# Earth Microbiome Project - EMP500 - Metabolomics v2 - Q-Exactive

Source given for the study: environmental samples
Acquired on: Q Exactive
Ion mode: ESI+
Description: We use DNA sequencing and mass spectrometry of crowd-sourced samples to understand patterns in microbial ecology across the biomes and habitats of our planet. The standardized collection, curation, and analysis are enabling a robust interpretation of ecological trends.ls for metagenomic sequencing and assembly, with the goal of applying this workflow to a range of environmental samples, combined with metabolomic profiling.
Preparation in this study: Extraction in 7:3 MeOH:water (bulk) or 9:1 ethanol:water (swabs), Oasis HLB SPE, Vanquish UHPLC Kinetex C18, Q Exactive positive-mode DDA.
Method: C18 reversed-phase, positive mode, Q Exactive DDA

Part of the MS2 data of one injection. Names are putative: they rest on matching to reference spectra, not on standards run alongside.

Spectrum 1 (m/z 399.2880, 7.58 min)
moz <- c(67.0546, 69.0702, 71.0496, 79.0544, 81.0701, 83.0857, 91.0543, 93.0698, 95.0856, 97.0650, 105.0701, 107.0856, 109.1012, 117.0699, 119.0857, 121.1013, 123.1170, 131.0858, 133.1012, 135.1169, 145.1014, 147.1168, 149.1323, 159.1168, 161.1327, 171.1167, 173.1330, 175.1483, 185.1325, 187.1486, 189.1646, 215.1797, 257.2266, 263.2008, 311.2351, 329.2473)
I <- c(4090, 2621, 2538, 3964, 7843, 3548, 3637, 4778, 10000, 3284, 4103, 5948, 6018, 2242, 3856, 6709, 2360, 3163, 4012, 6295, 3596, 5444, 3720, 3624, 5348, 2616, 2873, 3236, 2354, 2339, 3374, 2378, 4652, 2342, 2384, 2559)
ion <- c("C5H7+", "C5H9+", "C4H7O+", "C6H7+", "C6H9+", "C6H11+", "C7H7+", "C7H9+", "C7H11+", "C6H9O+", "C8H9+", "C8H11+", "C8H13+", "C9H9+", "C9H11+", NA, "C9H15+", "C10H11+", NA, NA, "C11H13+", NA, "C11H17+", "C12H15+", "C12H17+", "C13H15+", "C13H17+", "C13H19+", "C14H17+", "C14H19+", "C14H21+", "C16H23+", "C19H29+", "C17H27O2+", NA, "C22H33O2+ loss of C4H6O")
Assignment: Composition C26H39O3+; not identified further. Estimated probability 0.99.

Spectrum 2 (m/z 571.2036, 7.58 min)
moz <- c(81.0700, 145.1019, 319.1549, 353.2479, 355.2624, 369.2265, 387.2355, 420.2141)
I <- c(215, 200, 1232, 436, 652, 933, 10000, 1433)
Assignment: Unassigned.

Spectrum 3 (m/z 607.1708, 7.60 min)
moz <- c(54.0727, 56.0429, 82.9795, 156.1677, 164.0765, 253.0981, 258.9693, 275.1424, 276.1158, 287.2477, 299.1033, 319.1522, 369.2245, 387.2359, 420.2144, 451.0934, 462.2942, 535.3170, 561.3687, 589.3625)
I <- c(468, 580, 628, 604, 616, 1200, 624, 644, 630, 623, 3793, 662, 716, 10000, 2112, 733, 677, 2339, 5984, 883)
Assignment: Unassigned.

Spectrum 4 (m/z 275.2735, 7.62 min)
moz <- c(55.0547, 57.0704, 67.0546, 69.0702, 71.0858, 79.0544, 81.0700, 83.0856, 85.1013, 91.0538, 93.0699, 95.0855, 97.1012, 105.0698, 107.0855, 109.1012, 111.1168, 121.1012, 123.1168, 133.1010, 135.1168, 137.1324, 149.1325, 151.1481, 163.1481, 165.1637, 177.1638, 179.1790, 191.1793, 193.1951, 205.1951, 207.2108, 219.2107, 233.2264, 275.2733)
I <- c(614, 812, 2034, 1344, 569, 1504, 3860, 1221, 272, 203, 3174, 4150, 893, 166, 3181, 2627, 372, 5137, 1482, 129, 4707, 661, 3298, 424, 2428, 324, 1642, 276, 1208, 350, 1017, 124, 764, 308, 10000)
ion <- c("C4H7+", "C4H9+", "C5H7+", "C5H9+", "C5H11+", "C6H7+", "C6H9+", "C6H11+", "C6H13+", NA, "C7H9+", "C7H11+", "C7H13+", NA, "C8H11+", "C8H13+", "C8H15+", NA, "C9H15+", NA, NA, "C10H17+", "C11H17+", "C11H19+", "C12H19+", "C12H21+", "C13H21+ loss of C7H14", "C13H23+ loss of C7H12", "C14H23+ loss of C6H12", "C14H25+ loss of C6H10", "C15H25+ loss of C5H10", NA, "C16H27+ loss of C4H8", "C17H29+ loss of C3H6", "C20H35+ (precursor)")
Assignment: Composition C20H35+; not identified further. Estimated probability 1.00.

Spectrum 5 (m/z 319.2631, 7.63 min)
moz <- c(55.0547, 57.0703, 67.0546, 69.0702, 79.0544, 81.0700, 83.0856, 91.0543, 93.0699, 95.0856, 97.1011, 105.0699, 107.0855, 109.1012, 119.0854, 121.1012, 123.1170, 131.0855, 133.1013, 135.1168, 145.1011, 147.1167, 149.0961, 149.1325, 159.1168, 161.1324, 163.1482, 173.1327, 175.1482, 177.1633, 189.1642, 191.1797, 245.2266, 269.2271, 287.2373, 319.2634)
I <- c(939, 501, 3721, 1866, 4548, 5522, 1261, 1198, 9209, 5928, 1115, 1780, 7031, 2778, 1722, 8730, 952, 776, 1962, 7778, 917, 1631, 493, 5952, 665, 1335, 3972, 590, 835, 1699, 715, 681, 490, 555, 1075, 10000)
ion <- c("C4H7+", "C4H9+", "C5H7+", "C5H9+", "C6H7+", "C6H9+", "C6H11+", "C7H7+", "C7H9+", "C7H11+", "C7H13+", "C8H9+", "C8H11+", "C8H13+", "C9H11+", NA, "C9H15+", "C10H11+", NA, NA, "C11H13+", NA, "C10H13O+", "C11H17+", "C12H15+", "C12H17+", "C12H19+", "C13H17+", "C13H19+", "C13H21+", "C14H21+", "C14H23+", NA, NA, NA, "C21H35O2+ (precursor)")
Assignment: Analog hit: FA 18:3;O | [M+H-H2O]+ | delta +42.0470 | +C3H6. Ion formula C21H35O2+. Likely change: C3H6 more (longer chain).

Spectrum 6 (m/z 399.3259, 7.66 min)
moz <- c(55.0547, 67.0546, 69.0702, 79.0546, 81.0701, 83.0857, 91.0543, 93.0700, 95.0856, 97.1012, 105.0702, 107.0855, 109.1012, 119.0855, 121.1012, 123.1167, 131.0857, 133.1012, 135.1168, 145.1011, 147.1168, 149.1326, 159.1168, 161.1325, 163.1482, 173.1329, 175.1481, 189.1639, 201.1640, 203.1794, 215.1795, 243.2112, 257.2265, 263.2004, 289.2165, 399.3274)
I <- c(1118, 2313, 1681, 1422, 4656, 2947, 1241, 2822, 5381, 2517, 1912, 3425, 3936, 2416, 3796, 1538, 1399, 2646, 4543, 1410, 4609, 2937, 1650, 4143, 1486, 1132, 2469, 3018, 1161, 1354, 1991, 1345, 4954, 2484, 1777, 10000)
ion <- c("C4H7+", "C5H7+", "C5H9+", "C6H7+", "C6H9+", "C6H11+", "C7H7+", "C7H9+", "C7H11+", "C7H13+", "C8H9+", "C8H11+", "C8H13+", "C9H11+", NA, "C9H15+", "C10H11+", NA, NA, "C11H13+", NA, "C11H17+", "C12H15+", "C12H17+", "C12H19+", "C13H17+", "C13H19+", "C14H21+", "C15H21+", "C15H23+", "C16H23+", "C18H27+", "C19H29+", "C17H27O2+", "C19H29O2+", "C27H43O2+ (precursor)")
Assignment: C27H43O2+; most likely C27H46O4 as [M+H-2H2O]+. No structure assigned. Likely class: Steroids and steroid derivatives. Estimated probability 0.73.
Candidates, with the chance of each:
- 3beta,7beta-Dihydroxy-5beta-cholestan-26-oic acid, CC(CCCC(C)C1CCC2C3C(O)CC4CC(O)CCC4(C)C3CCC12C)C(=O)O as [M+H-2H2O]+ 21%
- 3-hydroxy-5-cholestenoic acid, CC(CCCC(C)C1CCC2C3CC=C4CC(O)CCC4(C)C3CCC12C)C(=O)O as [M+H-H2O]+ 20%
- something else 59%

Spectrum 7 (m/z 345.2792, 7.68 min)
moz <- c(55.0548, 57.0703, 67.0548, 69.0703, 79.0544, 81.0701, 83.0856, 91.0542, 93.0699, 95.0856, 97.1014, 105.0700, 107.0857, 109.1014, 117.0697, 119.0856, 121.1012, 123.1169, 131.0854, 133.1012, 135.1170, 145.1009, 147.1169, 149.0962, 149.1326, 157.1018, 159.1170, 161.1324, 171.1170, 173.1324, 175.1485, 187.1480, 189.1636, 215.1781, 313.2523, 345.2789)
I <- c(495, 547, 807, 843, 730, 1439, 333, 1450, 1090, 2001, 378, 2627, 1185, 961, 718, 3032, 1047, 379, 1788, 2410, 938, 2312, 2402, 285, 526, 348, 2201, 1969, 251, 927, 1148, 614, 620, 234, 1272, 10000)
ion <- c("C4H7+", "C4H9+", "C5H7+", "C5H9+", "C6H7+", "C6H9+", "C6H11+", "C7H7+", "C7H9+", "C7H11+", "C7H13+", "C8H9+", "C8H11+", "C8H13+", "C9H9+", "C9H11+", NA, "C9H15+", "C10H11+", NA, NA, "C11H13+", NA, "C10H13O+", "C11H17+", "C12H13+", "C12H15+", "C12H17+", "C13H15+", "C13H17+", "C13H19+", "C14H19+", "C14H21+", NA, "C22H33O+ loss of CH4O", "C23H37O2+ (precursor)")
Assignment: Composition C23H37O2+; not identified further. Estimated probability 1.00.

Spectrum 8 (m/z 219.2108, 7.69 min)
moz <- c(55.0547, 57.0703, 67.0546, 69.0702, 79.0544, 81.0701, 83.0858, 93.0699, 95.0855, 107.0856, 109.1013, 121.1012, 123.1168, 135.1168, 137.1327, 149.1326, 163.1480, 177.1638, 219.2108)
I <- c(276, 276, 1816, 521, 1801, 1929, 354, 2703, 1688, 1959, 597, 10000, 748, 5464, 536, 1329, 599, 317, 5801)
ion <- c(NA, NA, "C5H7+", "C5H9+", "C6H7+", "C6H9+", NA, "C7H9+", "C7H11+", "C8H11+", "C8H13+", NA, "C9H15+ loss of C7H12", NA, "C10H17+ loss of C6H10", "C11H17+ loss of C5H10", "C12H19+ loss of C4H8", NA, "C16H27+ (precursor)")
Assignment: Composition C16H27+; not identified further. Estimated probability 1.00.

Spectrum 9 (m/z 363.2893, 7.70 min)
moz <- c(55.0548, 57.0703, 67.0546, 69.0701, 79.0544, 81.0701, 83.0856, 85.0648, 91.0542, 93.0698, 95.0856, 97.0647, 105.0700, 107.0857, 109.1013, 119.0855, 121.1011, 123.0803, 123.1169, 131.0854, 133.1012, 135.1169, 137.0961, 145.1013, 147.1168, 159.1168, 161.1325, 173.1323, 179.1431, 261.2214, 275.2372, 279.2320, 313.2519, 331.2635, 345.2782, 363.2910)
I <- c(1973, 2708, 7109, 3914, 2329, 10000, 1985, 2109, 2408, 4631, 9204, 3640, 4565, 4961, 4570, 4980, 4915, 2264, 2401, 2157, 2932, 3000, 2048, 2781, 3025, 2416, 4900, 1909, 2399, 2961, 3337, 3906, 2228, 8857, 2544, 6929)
ion <- c("C4H7+", "C4H9+", "C5H7+", "C5H9+", "C6H7+", "C6H9+", "C6H11+", "C5H9O+", "C7H7+", "C7H9+", "C7H11+", "C6H9O+", "C8H9+", "C8H11+", "C8H13+", "C9H11+", NA, "C8H11O+", "C9H15+", "C10H11+", NA, NA, "C9H13O+", "C11H13+", NA, "C12H15+", "C12H17+", "C13H17+", "C12H19O+", "C18H29O+", "C19H31O+ loss of C4H8O2", "C18H31O2+ loss of C5H8O", "C22H33O+ loss of CH6O2", "C22H35O2+ loss of CH4O", "C23H37O2+ loss of H2O", "C23H39O3+ (precursor)")
Assignment: Composition C23H39O3+; not identified further. Estimated probability 1.00.

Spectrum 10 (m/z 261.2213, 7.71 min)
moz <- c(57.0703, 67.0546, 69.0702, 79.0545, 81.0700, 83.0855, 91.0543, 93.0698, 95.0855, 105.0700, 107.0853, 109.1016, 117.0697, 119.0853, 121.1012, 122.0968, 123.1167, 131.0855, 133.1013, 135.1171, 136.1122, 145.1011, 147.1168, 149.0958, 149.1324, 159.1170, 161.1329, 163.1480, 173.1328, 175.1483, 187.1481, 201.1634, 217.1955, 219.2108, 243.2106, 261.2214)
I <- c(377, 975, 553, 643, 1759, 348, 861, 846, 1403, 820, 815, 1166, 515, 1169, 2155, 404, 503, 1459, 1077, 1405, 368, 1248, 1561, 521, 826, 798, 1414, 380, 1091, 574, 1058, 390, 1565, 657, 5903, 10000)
ion <- c("C4H9+", "C5H7+", "C5H9+", "C6H7+", "C6H9+", "C6H11+", "C7H7+", "C7H9+", "C7H11+", "C8H9+", "C8H11+", "C8H13+", "C9H9+", "C9H11+", NA, NA, "C9H15+", "C10H11+", NA, NA, NA, "C11H13+", NA, "C10H13O+", "C11H17+", "C12H15+", "C12H17+", "C12H19+ loss of C6H10O", "C13H17+ loss of C5H12O", "C13H19+ loss of C5H10O", "C14H19+ loss of C4H10O", "C15H21+ loss of C3H8O", "C16H25+ loss of C2H4O", "C16H27+ loss of C2H2O", "C18H27+ loss of H2O", "C18H29O+ (precursor)")
Assignment: Composition C18H29O+; not identified further. Likely class: Fatty Acyls. Estimated probability 1.00.

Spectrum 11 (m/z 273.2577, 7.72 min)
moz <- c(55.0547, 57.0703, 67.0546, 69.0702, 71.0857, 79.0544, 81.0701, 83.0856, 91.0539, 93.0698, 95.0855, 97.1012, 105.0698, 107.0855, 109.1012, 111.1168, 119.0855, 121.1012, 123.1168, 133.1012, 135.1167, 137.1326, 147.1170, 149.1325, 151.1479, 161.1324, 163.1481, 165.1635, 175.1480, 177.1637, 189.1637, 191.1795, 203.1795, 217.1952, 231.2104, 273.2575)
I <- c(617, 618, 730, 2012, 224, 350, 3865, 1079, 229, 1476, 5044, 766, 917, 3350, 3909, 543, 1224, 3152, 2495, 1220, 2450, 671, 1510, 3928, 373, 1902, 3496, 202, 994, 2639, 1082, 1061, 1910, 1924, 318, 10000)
ion <- c("C4H7+", "C4H9+", "C5H7+", "C5H9+", "C5H11+", "C6H7+", "C6H9+", "C6H11+", "C7H7+", "C7H9+", "C7H11+", "C7H13+", "C8H9+", "C8H11+", "C8H13+", "C8H15+", "C9H11+", NA, "C9H15+", NA, NA, "C10H17+", NA, "C11H17+", "C11H19+", "C12H17+", "C12H19+", "C12H21+", "C13H19+ loss of C7H14", "C13H21+ loss of C7H12", "C14H21+ loss of C6H12", "C14H23+ loss of C6H10", "C15H23+ loss of C5H10", "C16H25+ loss of C4H8", "C17H27+ loss of C3H6", "C20H33+ (precursor)")
Assignment: Composition C20H33+; not identified further. Estimated probability 1.00.

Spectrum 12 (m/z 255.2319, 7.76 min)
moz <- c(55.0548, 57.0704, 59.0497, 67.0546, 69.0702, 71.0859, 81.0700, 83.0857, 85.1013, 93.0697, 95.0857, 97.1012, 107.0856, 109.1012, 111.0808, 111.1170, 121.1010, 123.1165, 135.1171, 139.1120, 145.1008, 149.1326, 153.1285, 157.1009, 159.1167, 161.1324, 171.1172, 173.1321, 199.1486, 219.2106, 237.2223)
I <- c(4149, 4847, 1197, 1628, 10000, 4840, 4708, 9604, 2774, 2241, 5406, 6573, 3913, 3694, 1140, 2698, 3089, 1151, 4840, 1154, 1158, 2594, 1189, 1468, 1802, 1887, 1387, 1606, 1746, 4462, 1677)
ion <- c("C4H7+", "C4H9+", "C3H7O+", "C5H7+", "C5H9+", "C5H11+", "C6H9+", "C6H11+", "C6H13+", "C7H9+", "C7H11+", "C7H13+", "C8H11+", "C8H13+", "C7H11O+", "C8H15+", NA, "C9H15+", NA, "C9H15O+", NA, NA, NA, NA, NA, NA, NA, NA, NA, "C16H27+ loss of 2 H2O", "C16H29O+ loss of H2O")
Assignment: Composition C16H31O2+; not identified further. Likely class: Fatty Acyls. Estimated probability 1.00.

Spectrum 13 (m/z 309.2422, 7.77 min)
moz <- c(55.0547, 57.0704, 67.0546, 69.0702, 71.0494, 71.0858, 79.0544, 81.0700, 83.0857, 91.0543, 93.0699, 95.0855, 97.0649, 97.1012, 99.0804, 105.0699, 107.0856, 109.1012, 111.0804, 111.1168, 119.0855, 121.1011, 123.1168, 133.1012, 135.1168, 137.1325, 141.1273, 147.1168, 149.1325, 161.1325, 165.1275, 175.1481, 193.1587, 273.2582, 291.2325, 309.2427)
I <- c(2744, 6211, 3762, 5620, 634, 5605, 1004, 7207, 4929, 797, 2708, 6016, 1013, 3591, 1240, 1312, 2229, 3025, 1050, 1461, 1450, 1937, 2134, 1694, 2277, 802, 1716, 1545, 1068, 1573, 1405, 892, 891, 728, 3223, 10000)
ion <- c("C4H7+", "C4H9+", "C5H7+", "C5H9+", "C4H7O+", "C5H11+", "C6H7+", "C6H9+", "C6H11+", "C7H7+", "C7H9+", "C7H11+", "C6H9O+", "C7H13+", "C6H11O+", "C8H9+", "C8H11+", "C8H13+", "C7H11O+", "C8H15+", "C9H11+", NA, "C9H15+", NA, NA, "C10H17+", "C9H17O+", NA, "C11H17+", "C12H17+", "C11H17O+", "C13H19+", "C13H21O+", NA, "C19H31O2+ loss of H2O", "C19H33O3+ (precursor)")
Assignment: Composition C19H33O3+; not identified further. Estimated probability 1.00.

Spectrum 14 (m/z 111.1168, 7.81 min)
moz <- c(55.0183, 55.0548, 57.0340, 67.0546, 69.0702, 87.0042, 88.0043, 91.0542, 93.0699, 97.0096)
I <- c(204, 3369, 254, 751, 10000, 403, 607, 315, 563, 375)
ion <- c(NA, "C4H7+ loss of C4H8", NA, "C5H7+ loss of C3H8", "C5H9+ loss of C3H6", NA, NA, NA, NA, NA)
Assignment: Composition C8H15+; not identified further. Estimated probability 1.00.

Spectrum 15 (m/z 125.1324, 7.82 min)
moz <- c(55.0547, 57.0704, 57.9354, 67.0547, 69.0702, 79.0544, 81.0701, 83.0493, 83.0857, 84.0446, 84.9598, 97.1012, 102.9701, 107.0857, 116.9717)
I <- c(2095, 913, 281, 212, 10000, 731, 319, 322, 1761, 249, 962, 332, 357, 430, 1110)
ion <- c("C4H7+ loss of C5H10", "C4H9+ loss of C5H8", NA, NA, "C5H9+ loss of C4H8", NA, NA, NA, "C6H11+ loss of C3H6", NA, NA, NA, NA, NA, NA)
Assignment: Composition C9H17+; not identified further. Estimated probability 0.99.

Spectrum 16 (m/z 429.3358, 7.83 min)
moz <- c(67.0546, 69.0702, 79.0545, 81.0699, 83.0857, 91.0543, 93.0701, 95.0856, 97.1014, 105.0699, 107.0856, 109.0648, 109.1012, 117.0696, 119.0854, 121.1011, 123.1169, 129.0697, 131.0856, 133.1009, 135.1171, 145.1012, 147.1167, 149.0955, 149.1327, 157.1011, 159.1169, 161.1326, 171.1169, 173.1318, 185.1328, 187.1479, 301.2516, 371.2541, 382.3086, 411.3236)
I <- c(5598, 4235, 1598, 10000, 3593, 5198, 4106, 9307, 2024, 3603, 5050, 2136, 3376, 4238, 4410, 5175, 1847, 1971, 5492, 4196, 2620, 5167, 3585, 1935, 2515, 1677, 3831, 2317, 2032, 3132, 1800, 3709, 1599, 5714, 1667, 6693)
ion <- c("C5H7+", "C5H9+", "C6H7+", "C6H9+", "C6H11+", "C7H7+", "C7H9+", "C7H11+", "C7H13+", "C8H9+", "C8H11+", "C7H9O+", "C8H13+", "C9H9+", "C9H11+", NA, "C9H15+", "C10H9+", "C10H11+", NA, NA, "C11H13+", NA, "C10H13O+", "C11H17+", "C12H13+", "C12H15+", "C12H17+", "C13H15+", "C13H17+", "C14H17+", "C14H19+", NA, NA, NA, NA)
Assignment: Composition C28H45O3+; not identified further. Estimated probability 1.00.

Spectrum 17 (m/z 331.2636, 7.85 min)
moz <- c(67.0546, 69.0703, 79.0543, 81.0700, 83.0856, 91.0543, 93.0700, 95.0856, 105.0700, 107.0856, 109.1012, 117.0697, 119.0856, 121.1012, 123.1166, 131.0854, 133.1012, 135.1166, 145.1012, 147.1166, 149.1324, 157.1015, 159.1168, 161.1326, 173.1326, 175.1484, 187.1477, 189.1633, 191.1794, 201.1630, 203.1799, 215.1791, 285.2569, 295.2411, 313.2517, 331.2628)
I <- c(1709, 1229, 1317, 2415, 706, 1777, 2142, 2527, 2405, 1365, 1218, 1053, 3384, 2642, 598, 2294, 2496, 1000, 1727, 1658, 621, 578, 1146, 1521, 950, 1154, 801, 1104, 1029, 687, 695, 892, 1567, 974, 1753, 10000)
ion <- c("C5H7+", "C5H9+", "C6H7+", "C6H9+", "C6H11+", "C7H7+", "C7H9+", "C7H11+", "C8H9+", "C8H11+", "C8H13+", "C9H9+", "C9H11+", NA, "C9H15+", "C10H11+", NA, NA, "C11H13+", NA, "C11H17+", "C12H13+", "C12H15+", "C12H17+", "C13H17+", "C13H19+", "C14H19+", "C14H21+", "C14H23+", "C15H21+", "C15H23+", "C16H23+", "C21H33+ loss of CH2O2", NA, NA, "C22H35O2+ (precursor)")
Assignment: C22H35O2+; most likely C22H34O2 as [M+H]+. No structure assigned. Estimated probability 0.71.

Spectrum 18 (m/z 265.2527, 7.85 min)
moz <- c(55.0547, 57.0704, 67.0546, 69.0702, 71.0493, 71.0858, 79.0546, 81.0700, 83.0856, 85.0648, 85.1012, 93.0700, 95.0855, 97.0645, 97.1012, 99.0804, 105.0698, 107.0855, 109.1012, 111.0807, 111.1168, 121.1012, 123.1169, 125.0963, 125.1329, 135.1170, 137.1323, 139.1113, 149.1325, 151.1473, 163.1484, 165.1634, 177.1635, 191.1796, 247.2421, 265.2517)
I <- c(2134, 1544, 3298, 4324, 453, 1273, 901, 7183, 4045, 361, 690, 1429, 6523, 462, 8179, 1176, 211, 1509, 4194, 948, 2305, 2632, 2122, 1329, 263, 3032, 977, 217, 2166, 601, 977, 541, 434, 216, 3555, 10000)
ion <- c("C4H7+", "C4H9+", "C5H7+", "C5H9+", "C4H7O+", "C5H11+", "C6H7+", "C6H9+", "C6H11+", "C5H9O+", "C6H13+", "C7H9+", "C7H11+", "C6H9O+", "C7H13+", "C6H11O+", NA, "C8H11+", "C8H13+", "C7H11O+", "C8H15+", NA, "C9H15+", "C8H13O+", "C9H17+", NA, "C10H17+", "C9H15O+", "C11H17+", "C11H19+", "C12H19+", "C12H21+", "C13H21+ loss of C5H12O", "C14H23+ loss of C4H10O", "C18H31+ loss of H2O", "C18H33O+ (precursor)")
Assignment: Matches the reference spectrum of FA 18:1: C18H34O2, ion [M+H-H2O]+. Compound class: fatty acid.
